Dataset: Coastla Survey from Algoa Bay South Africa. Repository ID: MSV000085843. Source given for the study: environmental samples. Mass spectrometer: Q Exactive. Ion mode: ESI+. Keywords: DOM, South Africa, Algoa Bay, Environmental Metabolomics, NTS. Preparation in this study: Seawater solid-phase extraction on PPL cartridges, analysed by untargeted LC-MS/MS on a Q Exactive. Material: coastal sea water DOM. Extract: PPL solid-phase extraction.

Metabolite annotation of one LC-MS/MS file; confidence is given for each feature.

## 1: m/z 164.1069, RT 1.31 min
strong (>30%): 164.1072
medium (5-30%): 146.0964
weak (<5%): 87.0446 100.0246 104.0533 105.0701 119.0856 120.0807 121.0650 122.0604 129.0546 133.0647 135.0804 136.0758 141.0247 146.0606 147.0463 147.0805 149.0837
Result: Ion C10H14NO+, likely [M+H]+ of C10H13NO; structure open. Confidence 0.78.
Peak assignments: 105.0701 C8H9+ loss of C2H5NO; 119.0856 C9H11+ loss of CH3NO; 120.0807 C8H10N+ loss of C2H4O; 121.0650 C8H9O+ loss of C2H5N; 122.0604 C7H8NO+ loss of C3H6; 133.0647 C9H9O+ loss of CH5N; 135.0804 C9H11O+ loss of CH3N; 136.0758 C8H10NO+ loss of C2H4; 146.0964 C10H12N+ loss of H2O; 147.0805 C10H11O+ loss of NH3; 164.1072 precursor
Structure candidates for C10H13NO [M+H]+, most likely first: Methcathinone, CNC(C)C(=O)c1ccccc1: 18%; not listed: 82%

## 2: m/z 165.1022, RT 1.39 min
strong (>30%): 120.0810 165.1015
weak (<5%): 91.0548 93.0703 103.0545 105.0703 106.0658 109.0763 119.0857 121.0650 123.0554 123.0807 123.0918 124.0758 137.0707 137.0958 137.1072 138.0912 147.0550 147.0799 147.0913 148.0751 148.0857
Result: Ion C9H13N2O+, likely [M+H]+ of C9H12N2O; structure open. Confidence 0.77.
Peak assignments: 109.0763 C6H9N2+ loss of C3H4O; 120.0810 C8H10N+ loss of CH3NO; 123.0918 C7H11N2+ loss of C2H2O; 147.0913 C9H11N2+ loss of H2O; 165.1015 precursor
Structure candidates for C9H12N2O [M+H]+, most likely first: NC(=O)C(N)Cc1ccccc1: 36%; not listed: 64%

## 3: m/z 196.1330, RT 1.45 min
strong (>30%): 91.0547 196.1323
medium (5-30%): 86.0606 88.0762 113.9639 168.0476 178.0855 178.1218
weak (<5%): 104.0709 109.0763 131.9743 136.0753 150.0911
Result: The ion is C11H18NO2+. Likely class: Benzene and substituted derivatives. Confidence 0.99.
Peak assignments: 86.0606 C4H8NO+; 88.0762 C4H10NO+; 91.0547 C7H7+; 104.0709 C4H10NO2+ loss of C7H8; 196.1323 precursor

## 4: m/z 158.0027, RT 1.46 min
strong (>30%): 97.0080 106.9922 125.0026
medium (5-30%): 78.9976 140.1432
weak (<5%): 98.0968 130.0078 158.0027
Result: No annotation.

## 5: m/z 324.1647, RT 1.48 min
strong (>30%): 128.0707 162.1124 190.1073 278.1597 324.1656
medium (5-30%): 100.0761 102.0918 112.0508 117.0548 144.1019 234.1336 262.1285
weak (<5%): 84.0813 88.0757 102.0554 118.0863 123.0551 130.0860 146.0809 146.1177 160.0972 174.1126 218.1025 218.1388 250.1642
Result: The ion is C13H26NO8+. Likely class: Carboxylic acids and derivatives. Confidence 0.93.
Peak assignments: 100.0761 C5H10NO+; 102.0918 C5H12NO+; 117.0548 C5H9O3+; 128.0707 C6H10NO2+; 144.1019 C7H14NO2+; 146.1177 C7H16NO2+; 160.0972 C7H14NO3+; 162.1124 C7H16NO3+; 190.1073 C8H16NO4+; 218.1388 C10H20NO4+; 234.1336 C10H20NO5+ loss of C3H6O3; 262.1285 C11H20NO6+ loss of C2H6O2; 278.1597 C12H24NO6+ loss of CH2O2; 324.1656 precursor

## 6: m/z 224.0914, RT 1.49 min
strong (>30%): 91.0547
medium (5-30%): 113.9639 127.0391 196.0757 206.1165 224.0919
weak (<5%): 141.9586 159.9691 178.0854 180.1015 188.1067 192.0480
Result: The ion is C11H14NO4+. Likely class: Carboxylic acids and derivatives. Confidence 1.00.
Peak assignments: 91.0547 C7H7+; 127.0391 C6H7O3+ loss of C5H7NO; 178.0854 C10H12NO2+ loss of CH2O2; 224.0919 precursor

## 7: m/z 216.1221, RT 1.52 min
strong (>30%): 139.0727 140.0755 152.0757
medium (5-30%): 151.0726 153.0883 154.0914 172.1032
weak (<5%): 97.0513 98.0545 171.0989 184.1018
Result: Unassigned.

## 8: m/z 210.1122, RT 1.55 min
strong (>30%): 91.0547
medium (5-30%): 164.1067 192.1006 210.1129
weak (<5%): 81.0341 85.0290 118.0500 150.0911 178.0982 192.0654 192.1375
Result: The ion is C11H16NO3+. Likely class: Carboxylic acids and derivatives. Confidence 1.00.
Peak assignments: 91.0547 C7H7+; 164.1067 C10H14NO+ loss of CH2O2; 210.1129 precursor
